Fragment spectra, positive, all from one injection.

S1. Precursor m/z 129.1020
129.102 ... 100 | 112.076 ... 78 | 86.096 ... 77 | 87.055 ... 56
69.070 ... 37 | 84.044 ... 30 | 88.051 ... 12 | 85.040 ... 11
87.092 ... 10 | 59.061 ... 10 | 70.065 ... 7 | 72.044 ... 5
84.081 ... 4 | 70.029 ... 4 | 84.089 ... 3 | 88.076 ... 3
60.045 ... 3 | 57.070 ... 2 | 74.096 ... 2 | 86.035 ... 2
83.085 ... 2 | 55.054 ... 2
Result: Likely formula C6H12N2O ([M+H]+, ion C6H13N2O+). (p = 0.88). tR 11.6 min.
Structure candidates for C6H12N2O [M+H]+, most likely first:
  pent-1-enylurea, CCCC=CNC(N)=O 0.15
  piperidine-1-carboxamide, NC(=O)N1CCCCC1 0.09
  2-imino-4-methylpentanamide, CC(C)CC(=N)C(N)=O 0.04
  none of these 0.72
Peak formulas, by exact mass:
  59.061 = C2H7N2+ loss of C4H6O
  69.070 = C5H9+ loss of CH4N2O
  70.029 = C3H4NO+ loss of C3H9N
  70.065 = C4H8N+ loss of C2H5NO
  72.044 = C3H6NO+ loss of C3H7N
  84.044 = C4H6NO+ loss of C2H7N
  84.081 = C5H10N+ loss of CH3NO
  85.040 = C3H5N2O+ loss of C3H8
  86.096 = C5H12N+ loss of HNCO
  87.055 = C3H7N2O+ loss of C3H6
  87.092 = C4H11N2+ loss of C2H2O
  112.076 = C6H10NO+ loss of NH3
  129.102 = precursor

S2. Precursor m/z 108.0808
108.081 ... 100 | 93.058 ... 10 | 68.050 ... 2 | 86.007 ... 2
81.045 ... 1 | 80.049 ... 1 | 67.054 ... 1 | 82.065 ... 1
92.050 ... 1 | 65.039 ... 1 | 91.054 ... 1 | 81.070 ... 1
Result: Likely formula C7H9N ([M+H]+, ion C7H10N+). (p = 0.83). tR 11.3 min.
Peak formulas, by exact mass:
  65.039 = C5H5+ loss of C2H5N
  67.054 = C5H7+ loss of C2H3N
  68.050 = C4H6N+ loss of C3H4
  80.049 = C5H6N+ loss of C2H4
  81.070 = C6H9+ loss of HCN
  82.065 = C5H8N+ loss of C2H2
  91.054 = C7H7+ loss of NH3
  92.050 = C6H6N+ loss of CH4
  93.058 = C6H7N+•
  108.081 = precursor

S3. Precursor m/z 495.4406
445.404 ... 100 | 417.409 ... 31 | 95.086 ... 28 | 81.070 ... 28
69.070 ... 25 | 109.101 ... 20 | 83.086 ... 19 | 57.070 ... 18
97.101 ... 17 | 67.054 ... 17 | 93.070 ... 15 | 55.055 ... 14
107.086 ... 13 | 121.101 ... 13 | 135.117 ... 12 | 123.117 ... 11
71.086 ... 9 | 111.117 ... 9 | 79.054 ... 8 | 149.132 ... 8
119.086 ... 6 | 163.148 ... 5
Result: Level 3: related to MG 24:1, with +C4H6 (+54.0470 Da). Likely C31H58O4, observed as [M+H]+. Treat the relationship as a lead only. tR 10.8 min.
Peak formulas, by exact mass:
  55.055 = C4H7+
  57.070 = C4H9+
  67.054 = C5H7+
  69.070 = C5H9+
  71.086 = C5H11+
  79.054 = C6H7+
  81.070 = C6H9+
  83.086 = C6H11+
  93.070 = C7H9+
  95.086 = C7H11+
  97.101 = C7H13+
  107.086 = C8H11+
  109.101 = C8H13+
  111.117 = C8H15+
  119.086 = C9H11+
  123.117 = C9H15+
  135.117 = C10H15+
  149.132 = C11H17+
  163.148 = C12H19+

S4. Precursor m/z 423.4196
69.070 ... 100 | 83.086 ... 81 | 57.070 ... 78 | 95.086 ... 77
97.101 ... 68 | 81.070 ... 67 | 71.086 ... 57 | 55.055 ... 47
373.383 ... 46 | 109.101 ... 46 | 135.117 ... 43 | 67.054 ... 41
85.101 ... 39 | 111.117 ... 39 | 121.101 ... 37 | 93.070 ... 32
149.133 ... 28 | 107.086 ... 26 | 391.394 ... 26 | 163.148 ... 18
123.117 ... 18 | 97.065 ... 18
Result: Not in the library, but it fragments like FA 22:1 offset by +84.0939 = +C6H12. Likely C28H54O2, observed as [M+H]+. Likely change: C6H12 more (longer chain). tR 11.0 min.
Peak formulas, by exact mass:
  55.055 = C4H7+
  57.070 = C4H9+
  67.054 = C5H7+
  69.070 = C5H9+
  71.086 = C5H11+
  81.070 = C6H9+
  83.086 = C6H11+
  85.101 = C6H13+
  93.070 = C7H9+
  95.086 = C7H11+
  97.065 = C6H9O+
  97.101 = C7H13+
  107.086 = C8H11+
  109.101 = C8H13+
  111.117 = C8H15+
  123.117 = C9H15+
  135.117 = C10H15+
  149.133 = C11H17+
  163.148 = C12H19+

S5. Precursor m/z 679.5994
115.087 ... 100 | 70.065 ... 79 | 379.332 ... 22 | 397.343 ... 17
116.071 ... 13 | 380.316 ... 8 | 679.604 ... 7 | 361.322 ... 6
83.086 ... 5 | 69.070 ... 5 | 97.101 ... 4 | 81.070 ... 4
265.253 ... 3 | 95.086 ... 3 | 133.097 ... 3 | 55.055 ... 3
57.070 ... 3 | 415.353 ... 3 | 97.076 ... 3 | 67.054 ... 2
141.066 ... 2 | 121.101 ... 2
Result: Likely formula C41H78N2O5 ([M+H]+, ion C41H79N2O5+). Likely class: Carboxylic acids and derivatives. (p = 0.97). tR 10.9 min.
Structure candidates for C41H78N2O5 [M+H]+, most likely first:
  CCCCCCCCC=CCCCCCCCC(=O)OC(CCCCCCCCCCCCCCC)CC(=O)NC(CCCN)C(=O)O (in silico) 0.13
  CCCCCCCCC=CCCCCCCCC(=O)OC(CCCCCCCCC)CCCCCCCC(=O)NC(CCCN)C(=O)O 0.06
  CCCCCCCCC=CCCCCCCCC(=O)OC(CCCCCC)CCCCCCCCCCC(=O)NC(CCCN)C(=O)O (in silico) 0.03
  none of these 0.78
Peak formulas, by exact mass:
  69.070 = C5H9+
  70.065 = C4H8N+
  83.086 = C6H11+
  115.087 = C5H11N2O+
  116.071 = C5H10NO2+
  361.322 = C23H41N2O+
  379.332 = C23H43N2O2+
  380.316 = C23H42NO3+
  397.343 = C23H45N2O3+
  679.604 = precursor

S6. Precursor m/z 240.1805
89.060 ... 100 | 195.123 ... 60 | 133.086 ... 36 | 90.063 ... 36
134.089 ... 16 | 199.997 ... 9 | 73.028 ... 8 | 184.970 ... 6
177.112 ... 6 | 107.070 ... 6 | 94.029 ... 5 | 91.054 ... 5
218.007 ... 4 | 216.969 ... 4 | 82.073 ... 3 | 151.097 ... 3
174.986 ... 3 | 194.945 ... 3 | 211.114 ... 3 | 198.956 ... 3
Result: Likely formula C10H22O5 ([M+NH4]+, ion C10H26NO5+). Likely class: Organooxygen compounds. (p = 0.96). tR 12.3 min.
Structure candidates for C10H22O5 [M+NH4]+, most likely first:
  3,6,9,12-Tetraoxatetradecan-1-ol, CCOCCOCCOCCOCCO 0.54
  none of these 0.46
Peak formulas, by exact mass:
  73.028 = C3H5O2+
  89.060 = C4H9O2+
  91.054 = C7H7+
  107.070 = C4H11O3+
  177.112 = C8H17O4+ loss of C2H9NO
  195.123 = C8H19O5+ loss of C2H7N

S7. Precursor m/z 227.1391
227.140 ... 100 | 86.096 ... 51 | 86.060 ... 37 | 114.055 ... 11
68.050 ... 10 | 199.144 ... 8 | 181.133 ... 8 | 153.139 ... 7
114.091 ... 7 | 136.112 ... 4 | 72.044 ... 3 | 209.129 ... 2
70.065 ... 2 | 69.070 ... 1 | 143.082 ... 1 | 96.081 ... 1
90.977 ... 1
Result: Likely formula C11H18N2O3 ([M+H]+, ion C11H19N2O3+). Likely class: Carboxylic acids and derivatives. (p = 0.96). tR 10.9 min.
Structure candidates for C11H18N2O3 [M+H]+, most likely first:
  CC(C)CC1NC(=O)C2C(O)CCN2C1=O 0.27
  cyclo(L-Leu-L-4-Hyp), CC(C)CC1NC(=O)C2CC(O)CN2C1=O 0.12
  cyclo(2-Hydroxy-Pro-Leu), CC(C)CC1NC(=O)C2(O)CCCN2C1=O 0.09
  CCC(C)C1NC(=O)C2C(O)CCN2C1=O 0.06
  CC(C)CC1N=C(O)C2CCC(O)N2C1=O 0.06
  none of these 0.40
Peak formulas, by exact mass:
  68.050 = C4H6N+
  72.044 = C3H6NO+
  86.060 = C4H8NO+
  86.096 = C5H12N+
  114.055 = C5H8NO2+
  114.091 = C6H12NO+
  136.112 = C9H14N+ loss of C2H5NO3
  153.139 = C9H17N2+ loss of C2H2O3
  181.133 = C10H17N2O+ loss of CH2O2
  199.144 = C10H19N2O2+ loss of CO
  227.140 = precursor

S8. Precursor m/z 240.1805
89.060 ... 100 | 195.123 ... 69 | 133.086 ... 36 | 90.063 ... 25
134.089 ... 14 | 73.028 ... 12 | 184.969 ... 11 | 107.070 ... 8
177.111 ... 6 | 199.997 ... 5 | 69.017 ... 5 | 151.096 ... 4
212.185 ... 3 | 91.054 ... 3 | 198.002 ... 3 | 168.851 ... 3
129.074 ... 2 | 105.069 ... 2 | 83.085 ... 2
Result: Likely formula C10H22O5 ([M+NH4]+, ion C10H26NO5+). Likely class: Organooxygen compounds. (p = 0.97). tR 12.9 min.
Structure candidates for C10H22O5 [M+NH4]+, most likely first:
  3,6,9,12-Tetraoxatetradecan-1-ol, CCOCCOCCOCCOCCO 0.54
  none of these 0.46
Peak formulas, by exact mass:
  73.028 = C3H5O2+
  89.060 = C4H9O2+
  107.070 = C4H11O3+
  177.111 = C8H17O4+ loss of C2H9NO
  195.123 = C8H19O5+ loss of C2H7N

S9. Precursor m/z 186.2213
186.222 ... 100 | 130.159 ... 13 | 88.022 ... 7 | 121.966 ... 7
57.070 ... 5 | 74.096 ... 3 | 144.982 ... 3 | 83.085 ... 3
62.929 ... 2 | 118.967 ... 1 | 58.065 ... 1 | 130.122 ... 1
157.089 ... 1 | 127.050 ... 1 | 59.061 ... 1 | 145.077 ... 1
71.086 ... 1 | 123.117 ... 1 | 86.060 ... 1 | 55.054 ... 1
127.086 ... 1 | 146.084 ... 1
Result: Ion formula C12H28N+; adduct and structure open. Likely class: Organonitrogen compounds. (p = 0.94). tR 11.2 min.
Peak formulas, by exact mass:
  55.054 = C4H7+
  57.070 = C4H9+
  58.065 = C3H8N+
  71.086 = C5H11+
  74.096 = C4H12N+
  83.085 = C6H11+
  130.159 = C8H20N+ loss of C4H8
  186.222 = precursor

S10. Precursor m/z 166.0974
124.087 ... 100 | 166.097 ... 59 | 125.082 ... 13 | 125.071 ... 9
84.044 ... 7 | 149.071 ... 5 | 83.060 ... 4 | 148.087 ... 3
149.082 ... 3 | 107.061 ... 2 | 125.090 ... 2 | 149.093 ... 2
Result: Likely formula C8H11N3O ([M+H]+, ion C8H12N3O+). (p = 0.88). tR 11.3 min.
Structure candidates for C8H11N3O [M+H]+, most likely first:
  N-(2,5-dimethylpyrimidin-4-yl)acetamide, CC(=O)Nc1nc(C)ncc1C (in silico) 0.09
  CC(=O)Nc1cnc(C)nc1C (in silico) 0.04
  CC(=O)Nc1nc(C)cnc1C (in silico) 0.04
  none of these 0.83
Peak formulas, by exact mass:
  83.060 = C4H7N2+ loss of C4H5NO
  84.044 = C4H6NO+ loss of C4H6N2
  124.087 = C6H10N3+ loss of C2H2O
  125.071 = C6H9N2O+ loss of C2H3N
  149.071 = C8H9N2O+ loss of NH3
  166.097 = precursor

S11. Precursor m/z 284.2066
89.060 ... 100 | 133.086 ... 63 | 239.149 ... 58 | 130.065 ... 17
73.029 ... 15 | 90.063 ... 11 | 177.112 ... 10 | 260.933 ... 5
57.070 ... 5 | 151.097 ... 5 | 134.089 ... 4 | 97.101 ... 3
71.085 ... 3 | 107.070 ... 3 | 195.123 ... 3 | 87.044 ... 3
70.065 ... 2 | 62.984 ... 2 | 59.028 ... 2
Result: Likely formula C12H26O6 ([M+NH4]+, ion C12H30NO6+). Likely class: Organooxygen compounds. (p = 0.91). tR 12.7 min.
Structure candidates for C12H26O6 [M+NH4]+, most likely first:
  3,6,9,12,15-Pentaoxaheptadecan-1-ol, CCOCCOCCOCCOCCOCCO 0.39
  none of these 0.61
Peak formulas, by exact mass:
  57.070 = C4H9+
  73.029 = C3H5O2+
  89.060 = C4H9O2+
  133.086 = C6H13O3+
  151.097 = C6H15O4+
  239.149 = C10H23O6+ loss of C2H7N

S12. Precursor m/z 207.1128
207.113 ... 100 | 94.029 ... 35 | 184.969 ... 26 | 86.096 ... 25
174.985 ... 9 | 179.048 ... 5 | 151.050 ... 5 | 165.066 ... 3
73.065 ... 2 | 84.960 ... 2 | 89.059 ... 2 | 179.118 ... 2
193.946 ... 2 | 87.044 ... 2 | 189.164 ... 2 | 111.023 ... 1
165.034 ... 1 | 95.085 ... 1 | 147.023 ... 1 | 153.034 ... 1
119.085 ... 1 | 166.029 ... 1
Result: Likely formula C11H14N2O2 ([M+H]+, ion C11H15N2O2+). (p = 0.93). tR 12.3 min.
Structure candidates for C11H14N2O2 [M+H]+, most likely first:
  CC(C)CC1NC(=O)c2cccn2C1=O 0.35
  CCC(C)C1NC(=O)c2cccn2C1=O (in silico) 0.04
  none of these 0.61
Peak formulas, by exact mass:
  73.065 = C4H9O+
  86.096 = C5H12N+
  87.044 = C4H7O2+
  94.029 = C5H4NO+
  151.050 = C7H7N2O2+ loss of C4H8
  165.066 = C8H9N2O2+ loss of C3H6
  179.118 = C10H15N2O+ loss of CO
  207.113 = precursor

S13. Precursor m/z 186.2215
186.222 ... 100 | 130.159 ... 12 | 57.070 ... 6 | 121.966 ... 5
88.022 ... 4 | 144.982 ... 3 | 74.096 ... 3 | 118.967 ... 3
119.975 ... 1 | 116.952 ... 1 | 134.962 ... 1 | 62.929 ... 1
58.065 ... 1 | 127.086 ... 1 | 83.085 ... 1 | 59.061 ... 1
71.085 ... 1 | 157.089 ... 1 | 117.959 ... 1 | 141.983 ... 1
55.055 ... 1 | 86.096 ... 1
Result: Ion formula C12H28N+; adduct and structure open. Likely class: Organonitrogen compounds. (p = 0.94). tR 11.6 min.
Peak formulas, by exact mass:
  55.055 = C4H7+
  57.070 = C4H9+
  58.065 = C3H8N+
  71.085 = C5H11+
  74.096 = C4H12N+
  83.085 = C6H11+
  86.096 = C5H12N+
  130.159 = C8H20N+ loss of C4H8
  186.222 = precursor

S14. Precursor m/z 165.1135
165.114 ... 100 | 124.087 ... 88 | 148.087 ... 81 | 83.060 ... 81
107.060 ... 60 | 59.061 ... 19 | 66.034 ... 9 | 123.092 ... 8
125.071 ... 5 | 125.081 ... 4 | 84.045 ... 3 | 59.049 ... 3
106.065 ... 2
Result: Ion formula C8H13N4+; adduct and structure open. (p = 1.00). tR 11.2 min.
Peak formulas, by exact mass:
  59.061 = C2H7N2+
  66.034 = C4H4N+ loss of C4H9N3
  83.060 = C4H7N2+ loss of C4H6N2
  107.060 = C6H7N2+ loss of C2H6N2
  123.092 = C7H11N2+ loss of CH2N2
  124.087 = C6H10N3+ loss of C2H3N
  125.081 = C5H9N4+ loss of C3H4
  148.087 = C8H10N3+ loss of NH3
  165.114 = precursor

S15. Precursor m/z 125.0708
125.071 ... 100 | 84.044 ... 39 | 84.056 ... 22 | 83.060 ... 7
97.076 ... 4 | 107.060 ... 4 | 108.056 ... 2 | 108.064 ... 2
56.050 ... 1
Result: Ion formula C6H9N2O+; adduct and structure open. Likely class: Diazines. (p = 1.00). tR 11.5 min.
Peak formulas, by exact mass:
  83.060 = C4H7N2+ loss of C2H2O
  84.044 = C4H6NO+ loss of C2H3N
  97.076 = C5H9N2+ loss of CO
  107.060 = C6H7N2+ loss of H2O
  125.071 = precursor

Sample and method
Source given for the study: community of bacterial strains
MS platform: Q Exactive Plus
Preparation in this study: Strains grown in marine broth 14 days at 25 C, ethyl acetate extraction, C18 SPE cleanup, Hypersil GOLD C18 column, Q Exactive Plus, positive mode data-dependent MS/MS.
Setting: sponge inner cup
Method: Q Exactive Plus, C18, positive mode
Extract: ethyl acetate
Material: bacterial culture ethyl acetate extract
Medium: marine broth
Data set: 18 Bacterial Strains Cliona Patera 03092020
Tags: bacteria, marine, cliona patera
